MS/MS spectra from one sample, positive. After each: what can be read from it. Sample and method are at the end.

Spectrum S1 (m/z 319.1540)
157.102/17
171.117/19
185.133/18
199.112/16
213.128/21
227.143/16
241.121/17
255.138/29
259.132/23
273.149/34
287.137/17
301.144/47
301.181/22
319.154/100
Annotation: Ion formula C18H23O5+; adduct and structure open. Confidence 1.00. Observed at 6.5 min.
Assigned peaks: m/z 319.154 C18H23O5+ (precursor) | m/z 301.144 C18H21O4+ | m/z 273.149 C17H21O3+ | m/z 259.132 C16H19O3+ | m/z 255.138 C17H19O2+ | m/z 227.143 C16H19O+ | m/z 213.128 C15H17O+ | m/z 199.112 C14H15O+ | m/z 185.133 C14H17+ | m/z 171.117 C13H15+ | m/z 157.102 C12H13+

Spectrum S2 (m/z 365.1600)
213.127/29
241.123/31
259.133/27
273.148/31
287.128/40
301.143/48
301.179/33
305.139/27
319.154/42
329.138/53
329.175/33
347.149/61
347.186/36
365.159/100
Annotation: Ion formula C19H25O7+; adduct and structure open. Confidence 1.00. Observed at 6.5 min.
Assigned peaks: m/z 365.159 C19H25O7+ (precursor) | m/z 347.149 C19H23O6+ | m/z 329.138 C19H21O5+ | m/z 319.154 C18H23O5+ | m/z 305.139 C17H21O5+ | m/z 301.143 C18H21O4+ | m/z 287.128 C17H19O4+ | m/z 273.148 C17H21O3+ | m/z 259.133 C16H19O3+ | m/z 241.123 C16H17O2+ | m/z 213.127 C15H17O+

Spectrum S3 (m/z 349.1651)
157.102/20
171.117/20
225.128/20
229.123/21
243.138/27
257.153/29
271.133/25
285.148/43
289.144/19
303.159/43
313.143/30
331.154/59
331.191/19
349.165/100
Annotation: Ion formula C19H25O6+; adduct and structure open. Confidence 1.00. Observed at 6.5 min.
Assigned peaks: m/z 349.165 C19H25O6+ (precursor) | m/z 331.154 C19H23O5+ | m/z 313.143 C19H21O4+ | m/z 303.159 C18H23O4+ | m/z 289.144 C17H21O4+ | m/z 285.148 C18H21O3+ | m/z 271.133 C17H19O3+ | m/z 257.153 C17H21O2+ | m/z 243.138 C16H19O2+ | m/z 229.123 C15H17O2+ | m/z 225.128 C16H17O+ | m/z 171.117 C13H15+ | m/z 157.102 C12H13+

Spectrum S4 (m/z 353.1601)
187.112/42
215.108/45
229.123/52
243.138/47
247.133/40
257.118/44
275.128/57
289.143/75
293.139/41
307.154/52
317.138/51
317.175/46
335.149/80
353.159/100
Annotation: C18H25O7+; most likely C18H24O7 as [M+H]+. No structure assigned. Confidence 0.93. Observed at 6.5 min.
Assigned peaks: m/z 353.159 C18H25O7+ (precursor) | m/z 335.149 C18H23O6+ | m/z 317.138 C18H21O5+ | m/z 307.154 C17H23O5+ | m/z 293.139 C16H21O5+ | m/z 289.143 C17H21O4+ | m/z 275.128 C16H19O4+ | m/z 257.118 C16H17O3+ | m/z 247.133 C15H19O3+ | m/z 243.138 C16H19O2+ | m/z 229.123 C15H17O2+ | m/z 215.108 C14H15O2+ | m/z 187.112 C13H15O+

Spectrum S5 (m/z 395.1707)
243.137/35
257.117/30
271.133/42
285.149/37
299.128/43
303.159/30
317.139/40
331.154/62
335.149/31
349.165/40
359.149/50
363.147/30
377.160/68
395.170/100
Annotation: C20H27O8+; most likely C20H26O8 as [M+H]+. No structure assigned. Confidence 0.97. Observed at 6.5 min.
Assigned peaks: m/z 395.170 C20H27O8+ (precursor) | m/z 377.160 C20H25O7+ | m/z 359.149 C20H23O6+ | m/z 349.165 C19H25O6+ | m/z 335.149 C18H23O6+ | m/z 331.154 C19H23O5+ | m/z 317.139 C18H21O5+ | m/z 303.159 C18H23O4+ | m/z 299.128 C18H19O4+ | m/z 285.149 C18H21O3+ | m/z 271.133 C17H19O3+ | m/z 257.117 C16H17O3+ | m/z 243.137 C16H19O2+

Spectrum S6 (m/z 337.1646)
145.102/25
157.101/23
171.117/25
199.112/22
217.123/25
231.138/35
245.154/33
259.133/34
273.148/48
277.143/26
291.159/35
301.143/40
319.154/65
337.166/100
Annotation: C18H25O6+; most likely C18H24O6 as [M+H]+. No structure assigned. Confidence 0.96. Observed at 6.5 min.
Assigned peaks: m/z 337.166 C18H25O6+ (precursor) | m/z 319.154 C18H23O5+ | m/z 301.143 C18H21O4+ | m/z 291.159 C17H23O4+ | m/z 277.143 C16H21O4+ | m/z 273.148 C17H21O3+ | m/z 259.133 C16H19O3+ | m/z 245.154 C16H21O2+ | m/z 231.138 C15H19O2+ | m/z 217.123 C14H17O2+ | m/z 199.112 C14H15O+ | m/z 171.117 C13H15+ | m/z 157.101 C12H13+ | m/z 145.102 C11H13+

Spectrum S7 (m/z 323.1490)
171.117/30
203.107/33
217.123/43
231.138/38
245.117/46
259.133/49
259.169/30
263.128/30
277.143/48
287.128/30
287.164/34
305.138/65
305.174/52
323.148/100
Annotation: C17H23O6+; most likely C17H22O6 as [M+H]+. No structure assigned. Confidence 0.91. Observed at 6.5 min.
Assigned peaks: m/z 323.148 C17H23O6+ (precursor) | m/z 305.138 C17H21O5+ | m/z 287.128 C17H19O4+ | m/z 277.143 C16H21O4+ | m/z 263.128 C15H19O4+ | m/z 259.133 C16H19O3+ | m/z 245.117 C15H17O3+ | m/z 231.138 C15H19O2+ | m/z 217.123 C14H17O2+ | m/z 203.107 C13H15O2+ | m/z 171.117 C13H15+

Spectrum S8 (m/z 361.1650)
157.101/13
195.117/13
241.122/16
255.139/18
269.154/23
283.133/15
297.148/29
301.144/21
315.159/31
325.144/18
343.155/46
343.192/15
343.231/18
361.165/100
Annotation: Ion formula C20H25O6+; adduct and structure open. Confidence 1.00. Observed at 6.5 min.
Assigned peaks: m/z 361.165 C20H25O6+ (precursor) | m/z 343.155 C20H23O5+ | m/z 325.144 C20H21O4+ | m/z 315.159 C19H23O4+ | m/z 301.144 C18H21O4+ | m/z 297.148 C19H21O3+ | m/z 283.133 C18H19O3+ | m/z 269.154 C18H21O2+ | m/z 255.139 C17H19O2+ | m/z 241.122 C16H17O2+ | m/z 195.117 C15H15+ | m/z 157.101 C12H13+

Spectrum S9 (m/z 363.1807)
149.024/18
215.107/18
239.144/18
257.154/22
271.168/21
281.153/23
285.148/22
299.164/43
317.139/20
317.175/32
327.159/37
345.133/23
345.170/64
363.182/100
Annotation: Ion formula C20H27O6+; adduct and structure open. Confidence 1.00. Observed at 6.6 min.
Assigned peaks: m/z 363.182 C20H27O6+ (precursor) | m/z 345.170 C20H25O5+ | m/z 327.159 C20H23O4+ | m/z 317.175 C19H25O4+ | m/z 317.139 C18H21O5+ | m/z 299.164 C19H23O3+ | m/z 285.148 C18H21O3+ | m/z 281.153 C19H21O2+ | m/z 257.154 C17H21O2+ | m/z 239.144 C17H19O+ | m/z 215.107 C14H15O2+ | m/z 149.024 C8H5O3+

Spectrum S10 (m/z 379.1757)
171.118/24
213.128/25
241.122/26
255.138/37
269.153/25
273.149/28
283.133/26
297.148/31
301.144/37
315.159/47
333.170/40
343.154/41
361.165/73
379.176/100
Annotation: C20H27O7+; most likely C20H26O7 as [M+H]+. No structure assigned. Confidence 0.92. Observed at 6.6 min.
Assigned peaks: m/z 379.176 C20H27O7+ (precursor) | m/z 361.165 C20H25O6+ | m/z 343.154 C20H23O5+ | m/z 333.170 C19H25O5+ | m/z 315.159 C19H23O4+ | m/z 301.144 C18H21O4+ | m/z 297.148 C19H21O3+ | m/z 283.133 C18H19O3+ | m/z 273.149 C17H21O3+ | m/z 255.138 C17H19O2+ | m/z 241.122 C16H17O2+ | m/z 213.128 C15H17O+ | m/z 171.118 C13H15+

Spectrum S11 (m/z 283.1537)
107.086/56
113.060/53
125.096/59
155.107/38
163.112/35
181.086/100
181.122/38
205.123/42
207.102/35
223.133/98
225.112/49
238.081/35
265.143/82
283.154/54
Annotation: Ion formula C15H23O5+; adduct and structure open. Confidence 1.00. Observed at 6.6 min.
Assigned peaks: m/z 283.154 C15H23O5+ (precursor) | m/z 265.143 C15H21O4+ | m/z 225.112 C12H17O4+ | m/z 223.133 C13H19O3+ | m/z 207.102 C12H15O3+ | m/z 205.123 C13H17O2+ | m/z 181.122 C11H17O2+ | m/z 181.086 C10H13O3+ | m/z 163.112 C11H15O+ | m/z 155.107 C9H15O2+ | m/z 125.096 C8H13O+ | m/z 113.060 C6H9O2+ | m/z 107.086 C8H11+

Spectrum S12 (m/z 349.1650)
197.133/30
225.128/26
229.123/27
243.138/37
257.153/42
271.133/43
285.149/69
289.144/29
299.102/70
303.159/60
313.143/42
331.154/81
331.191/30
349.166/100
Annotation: Ion formula C19H25O6+; adduct and structure open. Confidence 0.99. Observed at 6.6 min.
Assigned peaks: m/z 349.166 C19H25O6+ (precursor) | m/z 331.154 C19H23O5+ | m/z 313.143 C19H21O4+ | m/z 303.159 C18H23O4+ | m/z 289.144 C17H21O4+ | m/z 285.149 C18H21O3+ | m/z 271.133 C17H19O3+ | m/z 257.153 C17H21O2+ | m/z 243.138 C16H19O2+ | m/z 229.123 C15H17O2+ | m/z 225.128 C16H17O+ | m/z 197.133 C15H17+

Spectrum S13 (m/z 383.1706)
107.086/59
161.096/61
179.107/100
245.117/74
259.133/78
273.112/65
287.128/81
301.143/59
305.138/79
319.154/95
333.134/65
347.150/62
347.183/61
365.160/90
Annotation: C19H27O8+; most likely C19H26O8 as [M+H]+. No structure assigned. Confidence 0.94. Observed at 6.6 min.
Assigned peaks: m/z 365.160 C19H25O7+ | m/z 347.150 C19H23O6+ | m/z 333.134 C18H21O6+ | m/z 319.154 C18H23O5+ | m/z 305.138 C17H21O5+ | m/z 301.143 C18H21O4+ | m/z 287.128 C17H19O4+ | m/z 273.112 C16H17O4+ | m/z 259.133 C16H19O3+ | m/z 245.117 C15H17O3+ | m/z 179.107 C11H15O2+ | m/z 161.096 C11H13O+ | m/z 107.086 C8H11+

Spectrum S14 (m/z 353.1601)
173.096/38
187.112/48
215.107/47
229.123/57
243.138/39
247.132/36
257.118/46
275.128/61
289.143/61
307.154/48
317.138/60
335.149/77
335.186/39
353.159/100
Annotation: C18H25O7+; most likely C18H24O7 as [M+H]+. No structure assigned. Confidence 0.83. Observed at 6.6 min.
Assigned peaks: m/z 353.159 C18H25O7+ (precursor) | m/z 335.149 C18H23O6+ | m/z 317.138 C18H21O5+ | m/z 307.154 C17H23O5+ | m/z 289.143 C17H21O4+ | m/z 275.128 C16H19O4+ | m/z 257.118 C16H17O3+ | m/z 247.132 C15H19O3+ | m/z 243.138 C16H19O2+ | m/z 229.123 C15H17O2+ | m/z 215.107 C14H15O2+ | m/z 187.112 C13H15O+ | m/z 173.096 C12H13O+

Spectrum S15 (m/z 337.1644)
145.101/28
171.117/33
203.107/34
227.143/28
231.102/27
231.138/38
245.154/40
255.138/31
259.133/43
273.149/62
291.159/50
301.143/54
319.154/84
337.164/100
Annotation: Ion formula C18H25O6+; adduct and structure open. Confidence 1.00. Observed at 6.6 min.
Assigned peaks: m/z 337.164 C18H25O6+ (precursor) | m/z 319.154 C18H23O5+ | m/z 301.143 C18H21O4+ | m/z 291.159 C17H23O4+ | m/z 273.149 C17H21O3+ | m/z 259.133 C16H19O3+ | m/z 255.138 C17H19O2+ | m/z 245.154 C16H21O2+ | m/z 231.138 C15H19O2+ | m/z 231.102 C14H15O3+ | m/z 227.143 C16H19O+ | m/z 203.107 C13H15O2+ | m/z 171.117 C13H15+ | m/z 145.101 C11H13+

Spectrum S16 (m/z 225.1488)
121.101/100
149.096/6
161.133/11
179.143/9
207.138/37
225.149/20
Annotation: C13H21O3+; most likely C13H20O3 as [M+H]+. No structure assigned. Confidence 0.94. Observed at 6.6 min.
Assigned peaks: m/z 225.149 C13H21O3+ (precursor) | m/z 207.138 C13H19O2+ | m/z 179.143 C12H19O+ | m/z 161.133 C12H17+ | m/z 149.096 C10H13O+ | m/z 121.101 C9H13+

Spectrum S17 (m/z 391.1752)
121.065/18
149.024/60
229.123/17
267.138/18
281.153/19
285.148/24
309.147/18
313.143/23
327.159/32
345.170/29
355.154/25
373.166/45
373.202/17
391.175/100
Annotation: Ion formula C21H27O7+; adduct and structure open. Confidence 1.00. Observed at 6.6 min.
Assigned peaks: m/z 391.175 C21H27O7+ (precursor) | m/z 373.166 C21H25O6+ | m/z 355.154 C21H23O5+ | m/z 345.170 C20H25O5+ | m/z 327.159 C20H23O4+ | m/z 313.143 C19H21O4+ | m/z 285.148 C18H21O3+ | m/z 281.153 C19H21O2+ | m/z 267.138 C18H19O2+ | m/z 229.123 C15H17O2+ | m/z 149.024 C8H5O3+ | m/z 121.065 C8H9O+

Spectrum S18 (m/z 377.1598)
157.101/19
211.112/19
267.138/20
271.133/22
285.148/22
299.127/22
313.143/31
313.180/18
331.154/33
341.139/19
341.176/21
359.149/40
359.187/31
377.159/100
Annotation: Ion formula C20H25O7+; adduct and structure open. Confidence 1.00. Observed at 6.7 min.
Assigned peaks: m/z 377.159 C20H25O7+ (precursor) | m/z 359.149 C20H23O6+ | m/z 341.139 C20H21O5+ | m/z 331.154 C19H23O5+ | m/z 313.143 C19H21O4+ | m/z 299.127 C18H19O4+ | m/z 285.148 C18H21O3+ | m/z 271.133 C17H19O3+ | m/z 267.138 C18H19O2+ | m/z 211.112 C15H15O+ | m/z 157.101 C12H13+

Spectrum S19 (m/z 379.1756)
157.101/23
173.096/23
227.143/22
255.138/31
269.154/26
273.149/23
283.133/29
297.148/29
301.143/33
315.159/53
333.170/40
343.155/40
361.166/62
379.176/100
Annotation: C20H27O7+; most likely C20H26O7 as [M+H]+. No structure assigned. Confidence 0.92. Observed at 6.7 min.
Assigned peaks: m/z 379.176 C20H27O7+ (precursor) | m/z 361.166 C20H25O6+ | m/z 343.155 C20H23O5+ | m/z 333.170 C19H25O5+ | m/z 315.159 C19H23O4+ | m/z 301.143 C18H21O4+ | m/z 297.148 C19H21O3+ | m/z 283.133 C18H19O3+ | m/z 273.149 C17H21O3+ | m/z 269.154 C18H21O2+ | m/z 255.138 C17H19O2+ | m/z 227.143 C16H19O+ | m/z 173.096 C12H13O+ | m/z 157.101 C12H13+

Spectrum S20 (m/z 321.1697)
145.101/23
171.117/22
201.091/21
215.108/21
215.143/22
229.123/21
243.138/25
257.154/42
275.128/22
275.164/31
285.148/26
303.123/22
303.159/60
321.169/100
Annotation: C18H25O5+; most likely C18H24O5 as [M+H]+. No structure assigned. Confidence 0.88. Observed at 6.7 min.
Assigned peaks: m/z 321.169 C18H25O5+ (precursor) | m/z 303.159 C18H23O4+ | m/z 285.148 C18H21O3+ | m/z 275.164 C17H23O3+ | m/z 275.128 C16H19O4+ | m/z 257.154 C17H21O2+ | m/z 243.138 C16H19O2+ | m/z 229.123 C15H17O2+ | m/z 215.143 C15H19O+ | m/z 215.108 C14H15O2+ | m/z 201.091 C13H13O2+ | m/z 171.117 C13H15+ | m/z 145.101 C11H13+

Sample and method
Source given for the study: environmental samples
Acquired on: Q-Exactive
Preparation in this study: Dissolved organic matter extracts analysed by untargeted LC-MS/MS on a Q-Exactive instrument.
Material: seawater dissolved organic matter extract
Method: Q-Exactive LC-MS/MS
Project: DOM Scripps Pier - 02162016
Keywords: dissolved organic matter, metabolomics, non-targted LC-MS/MS
